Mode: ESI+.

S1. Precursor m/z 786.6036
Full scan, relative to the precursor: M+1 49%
strong (>30%): 184.0736 [C5H15NO4P+]
medium (5-30%): 786.6022 [C44H85NO8P+ precursor] 125.0000 [C2H6O4P+] 86.0965 [C5H12N+]
Call: Composition C44H85NO8P+; not identified further. Class: Glycerophospholipids. (p = 1.00). It comes off at 452 s. CE 35.

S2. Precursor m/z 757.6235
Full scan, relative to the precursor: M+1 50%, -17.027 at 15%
strong (>30%): 184.0736 [C5H15NO4P+]
medium (5-30%): 125.0000 [C2H6O4P+] 86.0964 [C5H12N+]
weak (<5%): 757.6246 [C43H86N2O6P+ precursor]
Call: Lipid SM 38:2;O2 (C43H85N2O6P, [M+H]+); chains and positions are not fixed. (p = 0.96). It comes off at 453 s. CE 35.

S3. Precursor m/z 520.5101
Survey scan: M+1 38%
strong (>30%): 264.2693 [C18H34N+]
medium (5-30%): 520.5107 [C34H66NO2+ precursor] 282.2800 [C18H36NO+] 252.2693 [C17H34N+]
weak (<5%): 502.5002 490.5004 256.2644 133.0861 95.0857 89.0598 82.0653 [C5H8N+]
Call: Composition C34H66NO2+; not identified further. Class: Sphingolipids. (p = 1.00). It comes off at 463 s. CE 35.

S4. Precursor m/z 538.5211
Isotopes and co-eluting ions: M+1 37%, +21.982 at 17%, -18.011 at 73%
strong (>30%): 264.2692 [C18H34N+]
medium (5-30%): 520.5105 [C34H66NO2+ loss of H2O] 282.2799 [C18H36NO+] 252.2692 [C17H34N+]
weak (<5%): 502.5003 [C34H64NO+ loss of 2 H2O] 490.5008 256.2642 236.2377 95.0856 93.0700 82.0652 81.0700
Call: Head-group and chain ions give ceramide: Cer 18:1;O2/16:0, C34H67NO3, [M+H]+. It comes off at 464 s. CE 35.

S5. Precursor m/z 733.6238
strong (>30%): 184.0738 [C5H15NO4P+]
medium (5-30%): 733.6263 [C41H86N2O6P+ precursor] 125.0000 [C2H6O4P+] 86.0965 [C5H12N+]
weak (<5%): 177.1127 133.0862 89.0597
Call: Ion C41H86N2O6P+, likely [M+H]+ of C41H85N2O6P; structure open. Class: Sphingolipids. (p = 0.91). It comes off at 466 s. CE 35.

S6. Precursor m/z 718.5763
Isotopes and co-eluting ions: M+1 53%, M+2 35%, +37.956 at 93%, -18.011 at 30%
strong (>30%): 184.0750 [C12H10NO+]
medium (5-30%): 718.5820 [C40H81NO7P+ precursor] 125.0009 86.0971 [C5H12N+]
weak (<5%): 478.3355 89.0604
Call: Ion C40H81NO7P+, likely [M+H]+ of C40H80NO7P; structure open. Class: Glycerophospholipids. (p = 0.97). It comes off at 471 s. CE 35.

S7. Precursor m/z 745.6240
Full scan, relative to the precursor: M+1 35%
strong (>30%): 184.0738 [C5H15NO4P+]
medium (5-30%): 125.0000 [C2H6O4P+] 86.0965 [C5H12N+]
weak (<5%): 604.5417 185.0772 89.0598
Call: [M+H]+ of SM 37:1;O2, C42H85N2O6P (rule-based lipid annotation). It comes off at 474 s. CE 35.

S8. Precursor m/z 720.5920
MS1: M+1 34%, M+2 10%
strong (>30%): 184.0750 [C12H10NO+]
medium (5-30%): 720.5977 [C40H83NO7P+ precursor] 125.0009 [C2H6O4P+] 86.0971 [C5H12N+]
Call: Composition C40H83NO7P+; not identified further. Class: Glycerophospholipids. (p = 1.00). It comes off at 476 s. CE 35.

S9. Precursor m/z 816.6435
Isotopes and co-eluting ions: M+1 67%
strong (>30%): 800.6169 177.1123 [C8H17O4+] 133.0860 89.0597 [C4H9O2+]
medium (5-30%): 782.6096 520.3719 512.8438 386.3735 342.3459 314.2769 221.1384 [C10H21O5+] 218.9440 214.9550 123.1167 [C9H15+] 117.0912 [C6H13O2+] 95.0856 [C7H11+] 89.0625 87.0441 [C4H7O2+]
Call: Ion C42H90NO13+, likely [M+NH4]+ of C42H86O13; structure open. Class: Organooxygen compounds. (p = 0.94). It comes off at 485 s. CE 35.
Possible structures for C42H86O13 [M+NH4]+ (probability): CCCCCCCCCCCCCCCCCCOCCOCCOCCOCCOCCOCCOCCOCCOCCOCCOCCOCCO: 50% | CCCCCCCCC(CCCCCCCC)COCCOCCOCCOCCOCCOCCOCCOCCOCCOCCOCCOCCO: 3% | not listed: 47%

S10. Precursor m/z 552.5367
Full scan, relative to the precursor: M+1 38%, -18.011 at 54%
strong (>30%): 264.2690 [C18H34N+]
medium (5-30%): 534.5258 [C35H68NO2+ loss of H2O] 282.2795 [C18H36NO+] 252.2690 [C17H34N+] 250.2534 [C17H32N+] 133.0860 89.0597
weak (<5%): 535.4589 516.5150 [C35H66NO+ loss of 2 H2O] 504.5158 278.2849 268.2638 236.2377 177.1122 95.0856 87.0441 82.0651 73.0284
Call: Cer 18:1;O2/17:0, C35H69NO3, [M+H]+; ceramide by its class-specific fragments. Double-bond positions are not determined. It comes off at 492 s. CE 35.

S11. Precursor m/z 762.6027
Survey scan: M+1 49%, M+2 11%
strong (>30%): 184.0737 [C5H15NO4P+]
medium (5-30%): 762.6027 [C42H85NO8P+ precursor] 125.0000 [C2H6O4P+] 86.0965 [C5H12N+]
weak (<5%): 491.3750 465.3591
Call: Lipid: PC 34:0 (C42H84NO8P, [M+H]+). It comes off at 493 s. CE 35.

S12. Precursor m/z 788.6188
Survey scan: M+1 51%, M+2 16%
strong (>30%): 184.0738 [C5H15NO4P+]
medium (5-30%): 788.6191 [C44H87NO8P+ precursor] 125.0001 [C2H6O4P+] 86.0965 [C5H12N+]
Call: Lipid PC 36:1 (C44H86NO8P, [M+H]+); chains and positions are not fixed. (p = 0.96). It comes off at 497 s. CE 35.

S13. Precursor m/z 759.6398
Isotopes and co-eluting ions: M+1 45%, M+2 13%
strong (>30%): 184.0738 [C5H15NO4P+]
medium (5-30%): 125.0000 [C2H6O4P+] 86.0965 [C5H12N+]
weak (<5%): 759.6422 [C43H88N2O6P+ precursor]
Call: Ion C43H88N2O6P+, likely [M+H]+ of C43H87N2O6P; structure open. Class: Sphingolipids. (p = 0.97). It comes off at 498 s. CE 35.

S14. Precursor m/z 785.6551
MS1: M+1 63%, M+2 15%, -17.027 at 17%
strong (>30%): 184.0738 [C5H15NO4P+]
medium (5-30%): 125.0000 [C2H6O4P+] 86.0965 [C5H12N+]
weak (<5%): 785.6578 [C45H90N2O6P+ precursor]
Call: Lipid SM 40:2;O2 (C45H89N2O6P, [M+H]+); chains and positions are not fixed. (p = 0.97). It comes off at 503 s. CE 35.

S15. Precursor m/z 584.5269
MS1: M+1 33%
strong (>30%): 549.4893 [C35H65O4+ loss of H2O + NH3] 339.2906 [C21H39O3+] 313.2743 [C19H37O3+] 311.2588 [C19H35O3+] 285.2430 [C17H33O3+] 89.0597
medium (5-30%): 371.2291 241.2165 [C15H29O2+] 177.1126 133.0860 109.1013 [C8H13+] 103.0390 [C4H7O3+] 97.1011 [C7H13+] 95.0855 [C7H11+] 85.1011 [C6H13+] 83.0855 [C6H11+] 81.0699 [C6H9+]
weak (<5%): 123.1168 [C9H15+]
Call: Fragments are those of a diacylglycerol. Mass fits DG 32:1, C35H66O5, as [M+NH4]+. Sum composition; the individual chains are not resolved. It comes off at 507 s. CE 35.

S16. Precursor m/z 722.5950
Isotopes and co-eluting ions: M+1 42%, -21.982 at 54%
strong (>30%): 575.5051 [C37H67O4+ loss of C6H13NO3] 451.3443 449.3285 [C27H45O5+] 423.3127 [C25H43O5+]
medium (5-30%): 477.3592 [C29H49O5+] 425.3283 [C25H45O5+] 354.2346 353.2316 [C20H33O5+] 313.2750 [C19H37O3+] 135.1173 [C10H15+] 121.1017 [C9H13+] 109.1015 [C8H13+] 97.1016 [C7H13+] 95.0859 [C7H11+] 85.0651 [C5H9O+] 83.0859 [C6H11+]
weak (<5%): 131.0708 85.1015 [C6H13+]
Call: Tentative composition C43H80NO7+. This ion alone may not settle the call. (p = 0.64). It comes off at 510 s. CE 35.

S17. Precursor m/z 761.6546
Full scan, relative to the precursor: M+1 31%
strong (>30%): 184.0738 [C5H15NO4P+]
medium (5-30%): 125.0000 [C2H6O4P+] 86.0965 [C5H12N+]
weak (<5%): 761.6566 [C43H90N2O6P+ precursor] 576.5092 575.5057 505.3528 490.3916 488.3477 487.3454 464.3470 462.3605 95.0856 89.0598
Call: sphingomyelin; SM 38:0;O2; C43H89N2O6P; [M+H]+. It comes off at 514 s. CE 35.

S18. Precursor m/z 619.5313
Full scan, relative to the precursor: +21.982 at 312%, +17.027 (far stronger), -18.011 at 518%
strong (>30%): 619.5325 [C39H71O5+ precursor] 601.5219 [C39H69O4+ loss of H2O]
medium (5-30%): 571.5258 545.4931 [C36H65O3+ loss of C3H6O2] 527.4869 384.3003 339.2913 337.2750 [C21H37O3+] 123.1172 [C9H15+] 121.1015 [C9H13+] 109.1013 [C8H13+] 97.1012 [C7H13+] 95.0856 [C7H11+] 93.0698 [C7H9+] 83.0857 [C6H11+] 81.0700 [C6H9+]
weak (<5%): 262.0041 161.1329 [C12H17+]
Call: Composition C39H71O5+; not identified further. (p = 0.96). It comes off at 515 s. CE 35.

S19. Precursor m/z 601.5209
strong (>30%): 601.5206 [C39H69O4+ precursor] 133.0860 89.0597
medium (5-30%): 416.2589 221.1386 199.1257 177.1124 121.1012 [C9H13+] 117.0909 [C6H13O2+] 109.1012 [C8H13+] 97.1011 [C7H13+] 95.0856 [C7H11+] 87.0441 [C4H7O2+] 85.1012 [C6H13+] 81.0699 [C6H9+]
weak (<5%): 135.1172 [C10H15+] 93.0698 [C7H9+] 83.0857 [C6H11+]
Call: Composition C39H69O4+; not identified further. This ion alone may not settle the call. (p = 0.91). It comes off at 515 s. CE 35.

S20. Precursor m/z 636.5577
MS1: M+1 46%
strong (>30%): 601.5207 [C39H69O4+ loss of H2O + NH3] 339.2906 [C21H39O3+] 337.2748 [C21H37O3+]
medium (5-30%): 263.2377 [C18H31O+] 135.1170 [C10H15+] 123.1170 [C9H15+] 121.1013 [C9H13+] 109.1013 [C8H13+] 107.0856 [C8H11+] 97.1013 [C7H13+] 95.0856 [C7H11+] 93.0700 [C7H9+] 83.0856 [C6H11+] 81.0699 [C6H9+]
weak (<5%): 619.5327 [C39H71O5+ loss of NH3] 265.2531 [C18H33O+] 245.2270 149.1327
Call: Head-group and chain ions give diacylglycerol: DG 18:1_18:2, C39H70O5, [M+NH4]+. It comes off at 516 s. CE 35.

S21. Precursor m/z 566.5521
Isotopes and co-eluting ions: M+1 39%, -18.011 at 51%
strong (>30%): 264.2693 [C18H34N+]
medium (5-30%): 548.5418 [C36H70NO2+ loss of H2O] 282.2799 [C18H36NO+] 252.2693 [C17H34N+] 236.2379 [C16H30N+]
weak (<5%): 530.5318 [C36H68NO+ loss of 2 H2O] 518.5317 284.2955 254.2487 82.0652 [C5H8N+]
Call: Fragments are those of a ceramide. Mass fits Cer 18:1;O2/18:0, C36H71NO3, as [M+H]+. Double-bond positions are not determined. It comes off at 516 s. CE 35.

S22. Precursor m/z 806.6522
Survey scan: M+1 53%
strong (>30%): 771.6147 [C48H83O7+ loss of H2O + NH3] 601.5206 [C39H69O4+] 509.3851 [C30H53O6+] 507.3694 [C30H51O6+] 227.1283 [C12H19O4+]
medium (5-30%): 577.5199 [C37H69O4+] 575.5055 [C37H67O4+] 533.3854 [C32H53O6+] 491.3746 [C30H51O5+] 489.3593 [C30H49O5+] 213.1127 [C11H17O4+] 189.1126 [C9H17O4+] 125.0963 [C8H13O+] 121.1013 [C9H13+] 107.0857 [C8H11+] 97.1013 [C7H13+] 95.0856 [C7H11+]
weak (<5%): 109.1013 [C8H13+]
Call: Tentative composition C48H88NO8+. It comes off at 521 s. CE 35.

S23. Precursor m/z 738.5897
strong (>30%): 603.5364 [C39H71O4+ loss of C4H9NO4] 549.4893 [C35H65O4+ loss of C8H15NO4] 493.3906 [C30H53O5+] 467.3747 [C28H51O5+] 465.3589 [C28H49O5+] 439.3435 [C26H47O5+] 439.3069 [C25H43O6+] 339.2905 [C21H39O3+] 109.1012 [C8H13+]
medium (5-30%): 577.5204 [C37H69O4+ loss of C6H11NO4] 265.2530 [C18H33O+] 173.1174 [C9H17O3+] 155.1069 [C9H15O2+] 135.1169 [C10H15+] 121.1012 [C9H13+] 97.1012 [C7H13+] 95.0855 [C7H11+] 83.0855 [C6H11+]
Call: Tentative composition C43H80NO8+. It comes off at 525 s. CE 35.

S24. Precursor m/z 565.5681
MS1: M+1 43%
strong (>30%): 565.5679 [C36H73N2O2+ precursor] 310.3110 [C20H40NO+] 282.2797 [C18H36NO+]
medium (5-30%): 327.3376 [C20H43N2O+] 309.3270 [C20H41N2+] 299.3064 [C18H39N2O+] 281.2957 [C18H37N2+]
weak (<5%): 547.5577 310.2893 309.3063 223.0637 177.1122 133.0860 89.0597
Call: Composition C36H73N2O2+; not identified further. Class: Fatty Acyls. (p = 1.00). It comes off at 532 s. CE 35.

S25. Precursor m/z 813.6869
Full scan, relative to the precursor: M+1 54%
strong (>30%): 184.0738 [C5H15NO4P+]
medium (5-30%): 125.0000 [C2H6O4P+]
weak (<5%): 813.6883 [C47H94N2O6P+ precursor]
Call: Lipid SM 42:2;O2 (C47H93N2O6P, [M+H]+); chains and positions are not fixed. (p = 0.91). It comes off at 538 s. CE 35.

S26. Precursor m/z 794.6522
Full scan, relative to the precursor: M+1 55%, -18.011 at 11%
strong (>30%): 759.6151 [C47H83O7+ loss of H2O + NH3] 603.5363 [C39H71O4+ loss of C8H17NO4] 495.3699 [C29H51O6+] 213.1126 [C11H17O4+]
medium (5-30%): 577.5208 [C37H69O4+] 521.3848 [C31H53O6+] 477.3590 [C29H49O5+] 239.1281 [C13H19O4+] 175.0969 [C8H15O4+] 157.0863 [C8H13O3+] 95.0856 [C7H11+]
weak (<5%): 339.2909 265.2531 [C18H33O+] 135.1170 121.1013 [C9H13+] 111.0806 [C7H11O+] 109.1013 93.0700
Call: Ion C47H88NO8+, likely [M+NH4]+ of C47H84O8; structure open. Class: Glycerolipids. (p = 0.99). It comes off at 543 s. CE 35.

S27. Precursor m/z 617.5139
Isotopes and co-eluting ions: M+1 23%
strong (>30%): 617.5129 [C37H70NaO5+ precursor]
weak (<5%): 339.2916 177.1126 133.0860 90.0631 89.0597 87.0440 [C4H7O2+] 83.0855 [C6H11+]
Call: Tentative composition C37H70NaO5+. It comes off at 548 s. CE 35.

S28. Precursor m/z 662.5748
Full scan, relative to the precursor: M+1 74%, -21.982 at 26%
strong (>30%): 341.3061 [C21H41O3+]
medium (5-30%): 627.5360 [C41H71O4+ loss of H2O + NH3] 361.2751 [C23H37O3+] 287.2374 [C20H31O+] 269.2268 [C20H29+] 203.1798 [C15H23+] 171.1173 [C13H15+] 133.1013 119.0856 [C9H11+] 105.0700 [C8H9+] 95.0855 [C7H11+] 91.0542 [C7H7+] 81.0699 [C6H9+]
weak (<5%): 189.1643 [C14H21+] 131.0856 [C10H11+] 121.1012 [C9H13+] 109.1012 [C8H13+] 93.0699 [C7H9+]
Call: Level 3: DG 18:0_20:4 | C41H72O5 | [M+NH4]+. It comes off at 548 s. CE 35.

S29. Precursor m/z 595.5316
strong (>30%): 577.5203 [C37H69O4+ loss of H2O] 339.2906 [C21H39O3+] 313.2744 [C19H37O3+]
medium (5-30%): 133.0862 121.1013 [C9H13+] 109.1012 [C8H13+] 97.1013 [C7H13+] 95.0857 [C7H11+] 89.0597 85.1013 [C6H13+] 83.0856 [C6H11+] 81.0699 [C6H9+]
weak (<5%): 561.7561 268.7999 163.9729 99.9458
Call: Ion C37H71O5+, likely [M+H]+ of C37H70O5; structure open. Class: Glycerolipids. (p = 0.99). It comes off at 550 s. CE 35.

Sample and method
Organism: Homo sapiens
Acquired on: Obitrap ID-X Tribrid
Decomposition stage: Fresh
Method: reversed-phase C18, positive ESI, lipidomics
Clinical group: deceased body donor
Time: 2-10 days (fresh, pre-placement)
Material: tibial bone
Data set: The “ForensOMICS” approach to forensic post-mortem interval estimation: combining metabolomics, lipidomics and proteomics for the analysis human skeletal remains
